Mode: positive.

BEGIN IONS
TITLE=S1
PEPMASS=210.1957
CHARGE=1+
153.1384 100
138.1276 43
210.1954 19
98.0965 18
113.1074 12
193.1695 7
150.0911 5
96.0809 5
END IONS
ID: C12H24N3+; most likely C12H23N3 as [M+H]+. No structure assigned. Estimated probability 0.85. It comes off at 3687 s.
Assigned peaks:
m/z 210.1954 precursor
m/z 193.1695 C12H21N2+ (loss of NH3)
m/z 153.1384 C9H17N2+ (loss of C3H7N)
m/z 138.1276 C9H16N+ (loss of C3H8N2)
m/z 113.1074 C6H13N2+ (loss of C6H11N)
m/z 98.0965 C6H12N+
m/z 96.0809 C6H10N+

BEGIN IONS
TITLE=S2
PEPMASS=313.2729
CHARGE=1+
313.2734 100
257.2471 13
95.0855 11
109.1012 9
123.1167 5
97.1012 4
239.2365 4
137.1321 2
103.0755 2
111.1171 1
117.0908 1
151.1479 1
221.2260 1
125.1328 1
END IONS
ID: Ion formula C19H37O3+; adduct and structure open. Likely class: Glycerolipids. Estimated probability 1.00. It comes off at 3697 s.
Assigned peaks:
m/z 313.2734 precursor
m/z 257.2471 C16H33O2+ (loss of C3H4O)
m/z 239.2365 C16H31O+ (loss of C3H6O2)
m/z 221.2260 C16H29+ (loss of C3H8O3)
m/z 151.1479 C11H19+
m/z 137.1321 C10H17+
m/z 125.1328 C9H17+
m/z 123.1167 C9H15+
m/z 117.0908 C6H13O2+
m/z 111.1171 C8H15+
m/z 109.1012 C8H13+
m/z 103.0755 C5H11O2+
m/z 97.1012 C7H13+
m/z 95.0855 C7H11+

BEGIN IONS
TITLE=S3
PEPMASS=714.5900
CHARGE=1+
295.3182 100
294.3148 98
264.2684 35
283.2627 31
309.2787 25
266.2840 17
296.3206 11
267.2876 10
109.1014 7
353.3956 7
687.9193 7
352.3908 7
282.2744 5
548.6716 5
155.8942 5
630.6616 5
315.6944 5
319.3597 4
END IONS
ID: Head-group and chain ions give hexosylceramide: HexCer 18:1;O2/17:0, C41H79NO8, [M+H]+. It comes off at 3704 s.
Assigned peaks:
m/z 309.2787 C20H37O2+
m/z 294.3148 C20H40N+
m/z 283.2627 C18H35O2+
m/z 266.2840 C18H36N+
m/z 264.2684 C18H34N+
m/z 109.1014 C8H13+

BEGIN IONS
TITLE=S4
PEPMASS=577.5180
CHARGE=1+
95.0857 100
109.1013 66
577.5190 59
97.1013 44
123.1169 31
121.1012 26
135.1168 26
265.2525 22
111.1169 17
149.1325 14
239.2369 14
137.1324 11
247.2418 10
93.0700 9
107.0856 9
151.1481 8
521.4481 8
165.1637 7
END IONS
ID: Ion formula C37H69O4+; adduct and structure open. Estimated probability 1.00. It comes off at 3707 s.
Assigned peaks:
m/z 577.5190 precursor
m/z 265.2525 C18H33O+
m/z 247.2418 C18H31+
m/z 239.2369 C16H31O+
m/z 165.1637 C12H21+
m/z 151.1481 C11H19+
m/z 149.1325 C11H17+
m/z 137.1324 C10H17+
m/z 135.1168 C10H15+
m/z 123.1169 C9H15+
m/z 121.1012 C9H13+
m/z 111.1169 C8H15+
m/z 109.1013 C8H13+
m/z 107.0856 C8H11+
m/z 97.1013 C7H13+
m/z 95.0857 C7H11+
m/z 93.0700 C7H9+

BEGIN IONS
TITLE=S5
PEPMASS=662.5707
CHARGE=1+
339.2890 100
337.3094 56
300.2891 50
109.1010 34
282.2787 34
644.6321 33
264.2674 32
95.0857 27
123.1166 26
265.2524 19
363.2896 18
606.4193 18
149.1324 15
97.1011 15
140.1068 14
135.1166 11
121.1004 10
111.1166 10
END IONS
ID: Ion formula C41H76NO5+; adduct and structure open. Likely class: Glycerolipids. Estimated probability 1.00. It comes off at 3709 s.
Assigned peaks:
m/z 363.2896 C23H39O3+
m/z 339.2890 C21H39O3+
m/z 337.3094 C22H41O2+
m/z 300.2891 C18H38NO2+
m/z 282.2787 C18H36NO+
m/z 265.2524 C18H33O+
m/z 264.2674 C18H34N+
m/z 149.1324 C11H17+
m/z 135.1166 C10H15+
m/z 123.1166 C9H15+
m/z 121.1004 C9H13+
m/z 111.1166 C8H15+
m/z 109.1010 C8H13+
m/z 97.1011 C7H13+
m/z 95.0857 C7H11+

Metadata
Source: Homo sapiens
Mass spectrometer: LTQ Orbitrap Velos
Study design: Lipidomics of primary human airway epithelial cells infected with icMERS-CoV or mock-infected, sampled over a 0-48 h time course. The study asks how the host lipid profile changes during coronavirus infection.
Treatment: icMERS-CoV infection
Method: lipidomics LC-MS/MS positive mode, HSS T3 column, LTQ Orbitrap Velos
Time: 24 h
Material: primary human airway epithelial cells
Project: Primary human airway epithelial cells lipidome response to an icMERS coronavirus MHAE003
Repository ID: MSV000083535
